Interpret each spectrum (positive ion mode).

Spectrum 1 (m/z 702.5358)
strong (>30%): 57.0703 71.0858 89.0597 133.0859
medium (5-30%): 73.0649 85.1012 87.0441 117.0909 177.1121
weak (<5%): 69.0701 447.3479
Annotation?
Ion C35H76NO12+, likely [M+NH4]+ of C35H72O12; structure open. Likely class: Organooxygen compounds. Observed at 290 s.
Peaks: 177.1121 = C8H17O4+ | 133.0859 = C6H13O3+ | 117.0909 = C6H13O2+ | 89.0597 = C4H9O2+ | 87.0441 = C4H7O2+ | 85.1012 = C6H13+ | 73.0649 = C4H9O+ | 71.0858 = C5H11+ | 69.0701 = C5H9+ | 57.0703 = C4H9+
Possible structures for C35H72O12 [M+NH4]+ (probability): CCCCCCCCCCCCCOCCOCCOCCOCCOCCOCCOCCOCCOCCOCCOCCO (0.30) | CC(C)CCCCCCCCCCOCCOCCOCCOCCOCCOCCOCCOCCOCCOCCOCCO (0.08) | none of these (0.62)

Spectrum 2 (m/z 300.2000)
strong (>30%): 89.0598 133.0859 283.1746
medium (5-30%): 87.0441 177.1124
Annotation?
[M+NH4]+ of C12H26O7: Hexaethylene glycol, OCCOCCOCCOCCOCCOCCO. Likely class: Organooxygen compounds. Observed at 309 s.
Peaks: 283.1746 = C12H27O7+ (NH3 lost) | 133.0859 = C6H13O3+ (piece *CCOCCOCCO) | 89.0598 = C4H9O2+ (piece *CCOCCO) | 87.0441 = C4H7O2+
Possible structures for C12H26O7 [M+NH4]+ (probability): Hexaethylene glycol, OCCOCCOCCOCCOCCOCCO (0.94) | none of these (0.06)

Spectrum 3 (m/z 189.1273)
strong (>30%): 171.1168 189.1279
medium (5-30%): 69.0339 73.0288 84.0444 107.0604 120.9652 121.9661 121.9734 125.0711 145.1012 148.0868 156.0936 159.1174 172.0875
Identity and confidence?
Ion formula C13H17O+; adduct and structure open. Observed at 305 s.
Peaks: 189.1279 = C13H17O+ precursor | 171.1168 = C13H15+ (H2O lost) | 159.1174 = C12H15+ (CH2O lost) | 156.0936 = C12H12+• | 145.1012 = C11H13+ (C2H4O lost) | 69.0339 = C4H5O+

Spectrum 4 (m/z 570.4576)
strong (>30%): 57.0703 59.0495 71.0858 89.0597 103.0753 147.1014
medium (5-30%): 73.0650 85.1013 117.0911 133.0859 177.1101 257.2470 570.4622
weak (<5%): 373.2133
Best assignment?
Level 3: related to the [M+NH4]+ ion of Polidocanol, CCCCCCCCCCCCOCCOCCOCCOCCOCCOCCOCCOCCOCCO, with -CH2O (-30.0106 Da). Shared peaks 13, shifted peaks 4. Formula C29H60O9, [M+NH4]+. Treat the relationship as a lead only. Observed at 317 s.
Peaks: 570.4622 = C29H64NO9+ precursor | 257.2470 = C16H33O2+ | 147.1014 = C7H15O3+ | 133.0859 = C6H13O3+ | 117.0911 = C6H13O2+ | 103.0753 = C5H11O2+ | 89.0597 = C4H9O2+ | 85.1013 = C6H13+ | 73.0650 = C4H9O+ | 71.0858 = C5H11+ | 59.0495 = C3H7O+ | 57.0703 = C4H9+

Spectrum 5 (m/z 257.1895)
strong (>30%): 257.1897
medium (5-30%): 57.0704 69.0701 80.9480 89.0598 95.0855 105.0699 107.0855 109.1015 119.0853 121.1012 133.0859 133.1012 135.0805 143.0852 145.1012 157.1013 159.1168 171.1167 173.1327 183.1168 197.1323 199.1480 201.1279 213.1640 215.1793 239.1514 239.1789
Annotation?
Ion formula C18H25O+; adduct and structure open. Observed at 282 s.
Peaks: 257.1897 = C18H25O+ precursor | 239.1789 = C18H23+ (H2O lost) | 215.1793 = C16H23+ (C2H2O lost) | 213.1640 = C16H21+ (C2H4O lost) | 201.1279 = C14H17O+ (C4H8 lost) | 199.1480 = C15H19+ (C3H6O lost) | 197.1323 = C15H17+ (C3H8O lost) | 183.1168 = C14H15+ (C4H10O lost) | 173.1327 = C13H17+ (C5H8O lost) | 171.1167 = C13H15+ (C5H10O lost) | 159.1168 = C12H15+ (C6H10O lost) | 157.1013 = C12H13+ | 145.1012 = C11H13+ | 143.0852 = C11H11+ | 135.0805 = C9H11O+ | 133.1012 = C10H13+ | 121.1012 = C9H13+ | 119.0853 = C9H11+ | 109.1015 = C8H13+ | 107.0855 = C8H11+ | 105.0699 = C8H9+ | 95.0855 = C7H11+ | 69.0701 = C5H9+ | 57.0704 = C4H9+

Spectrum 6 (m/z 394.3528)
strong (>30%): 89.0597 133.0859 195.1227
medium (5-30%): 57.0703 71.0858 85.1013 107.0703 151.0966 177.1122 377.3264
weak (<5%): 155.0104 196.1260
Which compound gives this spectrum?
Ion C21H48NO5+, likely [M+NH4]+ of C21H44O5; structure open. Likely class: Organooxygen compounds. Observed at 307 s.
Peaks: 377.3264 = C21H45O5+ (NH3 lost) | 195.1227 = C8H19O5+ | 151.0966 = C6H15O4+ | 107.0703 = C4H11O3+ | 85.1013 = C6H13+ | 71.0858 = C5H11+ | 57.0703 = C4H9+
Possible structures for C21H44O5 [M+NH4]+ (probability): 2-[2-[2-(2-tridecoxyethoxy)ethoxy]ethoxy]ethanol, CCCCCCCCCCCCCOCCOCCOCCOCCO (0.30) | 2-[2-[2-[2-(11-methyldodecoxy)ethoxy]ethoxy]ethoxy]ethanol, CC(C)CCCCCCCCCCOCCOCCOCCOCCO (0.05) | none of these (0.65)

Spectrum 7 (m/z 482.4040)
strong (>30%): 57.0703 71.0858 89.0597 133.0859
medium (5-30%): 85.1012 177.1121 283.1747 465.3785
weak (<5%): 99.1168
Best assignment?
Ion C25H56NO7+, likely [M+NH4]+ of C25H52O7; structure open. Likely class: Organooxygen compounds. Observed at 295 s.
Peaks: 465.3785 = C25H53O7+ (NH3 lost) | 283.1747 = C12H27O7+ | 99.1168 = C7H15+ | 85.1012 = C6H13+ | 71.0858 = C5H11+ | 57.0703 = C4H9+
Possible structures for C25H52O7 [M+NH4]+ (probability): CCCCCCCCCCCCCOCCOCCOCCOCCOCCOCCO (0.30) | CC(C)CCCCCCCCCCOCCOCCOCCOCCOCCOCCO (0.11) | none of these (0.59)

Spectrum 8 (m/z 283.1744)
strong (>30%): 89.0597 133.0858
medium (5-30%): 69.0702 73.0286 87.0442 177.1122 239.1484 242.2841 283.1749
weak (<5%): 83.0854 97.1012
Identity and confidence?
Formula C12H26O7, ion [M+H]+. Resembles Hexaethylene glycol (OCCOCCOCCOCCOCCOCCO) but not peak for peak; possibly an isomer. Compound class: Organooxygen compounds. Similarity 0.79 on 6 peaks. Observed at 319 s.
Peaks: 283.1749 = C12H27O7+ precursor | 239.1484 = C10H23O6+ (C2H4O lost) | 177.1122 = C8H17O4+ | 133.0858 = C6H13O3+ | 89.0597 = C4H9O2+ | 87.0442 = C4H7O2+

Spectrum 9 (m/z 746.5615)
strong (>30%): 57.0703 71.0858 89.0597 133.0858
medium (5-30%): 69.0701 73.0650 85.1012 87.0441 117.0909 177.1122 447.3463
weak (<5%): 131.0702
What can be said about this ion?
Ion C37H80NO13+, likely [M+NH4]+ of C37H76O13; structure open. Likely class: Organooxygen compounds. Observed at 289 s.
Peaks: 177.1122 = C8H17O4+ | 133.0858 = C6H13O3+ | 131.0702 = C6H11O3+ | 117.0909 = C6H13O2+ | 89.0597 = C4H9O2+ | 87.0441 = C4H7O2+ | 85.1012 = C6H13+ | 73.0650 = C4H9O+ | 71.0858 = C5H11+ | 69.0701 = C5H9+ | 57.0703 = C4H9+
Possible structures for C37H76O13 [M+NH4]+ (probability): CCCCCCCCCCCCCOCCOCCOCCOCCOCCOCCOCCOCCOCCOCCOCCOCCO (0.30) | CC(C)CCCCCCCCCCOCCOCCOCCOCCOCCOCCOCCOCCOCCOCCOCCOCCO (0.06) | none of these (0.64)

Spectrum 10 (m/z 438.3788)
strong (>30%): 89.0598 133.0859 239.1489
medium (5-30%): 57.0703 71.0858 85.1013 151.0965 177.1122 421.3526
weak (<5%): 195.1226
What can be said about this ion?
Ion C23H52NO6+, likely [M+NH4]+ of C23H48O6; structure open. Likely class: Organooxygen compounds. Observed at 307 s.
Peaks: 421.3526 = C23H49O6+ (NH3 lost) | 239.1489 = C10H23O6+ | 195.1226 = C8H19O5+ | 151.0965 = C6H15O4+ | 85.1013 = C6H13+ | 71.0858 = C5H11+ | 57.0703 = C4H9+
Possible structures for C23H48O6 [M+NH4]+ (probability): 2-[2-[2-[2-(2-tridecoxyethoxy)ethoxy]ethoxy]ethoxy]ethanol, CCCCCCCCCCCCCOCCOCCOCCOCCOCCO (0.30) | CCCCCCCCCCCC(C)OCCOCCOCCOCCOCCO (in silico) (0.07) | none of these (0.63)

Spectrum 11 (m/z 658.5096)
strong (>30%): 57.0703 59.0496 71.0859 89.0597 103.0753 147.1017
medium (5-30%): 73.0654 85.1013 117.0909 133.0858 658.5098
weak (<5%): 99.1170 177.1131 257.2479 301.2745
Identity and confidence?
Ion C33H72NO11+, likely [M+NH4]+ of C33H68O11; structure open. Likely class: Organooxygen compounds. Observed at 313 s.
Peaks: 658.5098 = C33H72NO11+ precursor | 301.2745 = C18H37O3+ | 257.2479 = C16H33O2+ | 177.1131 = C8H17O4+ | 147.1017 = C7H15O3+ | 133.0858 = C6H13O3+ | 117.0909 = C6H13O2+ | 103.0753 = C5H11O2+ | 99.1170 = C7H15+ | 89.0597 = C4H9O2+ | 85.1013 = C6H13+ | 73.0654 = C4H9O+ | 71.0859 = C5H11+ | 59.0496 = C3H7O+ | 57.0703 = C4H9+
Possible structures for C33H68O11 [M+NH4]+ (probability): CCCCCCCCCCCCOCCOCCOCCOCCOCCOCCOCCOCCOCCOCCOC (0.50) | CCCCCCCCCCCCOCCOCCCOCCOCCOCCOCCOCCOCCOCCOCCO (0.07) | CCCCCCCCCCCCOCCOCCOCCOCCOCCOCCOCCOCCOCCOCCCO (0.03) | none of these (0.40)

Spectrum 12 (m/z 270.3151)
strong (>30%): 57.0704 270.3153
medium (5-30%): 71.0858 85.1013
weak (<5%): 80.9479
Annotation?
Ion formula C18H40N+; adduct and structure open. Likely class: Organonitrogen compounds. Observed at 300 s.
Peaks: 270.3153 = C18H40N+ precursor | 85.1013 = C6H13+ | 71.0858 = C5H11+ | 57.0704 = C4H9+

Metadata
Source given for the study: environmental samples
Instrument: Q Exactive
Preparation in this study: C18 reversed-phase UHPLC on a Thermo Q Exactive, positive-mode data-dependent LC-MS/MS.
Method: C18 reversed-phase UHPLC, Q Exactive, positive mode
Data set: EMP 500 Metabolomics
Keywords: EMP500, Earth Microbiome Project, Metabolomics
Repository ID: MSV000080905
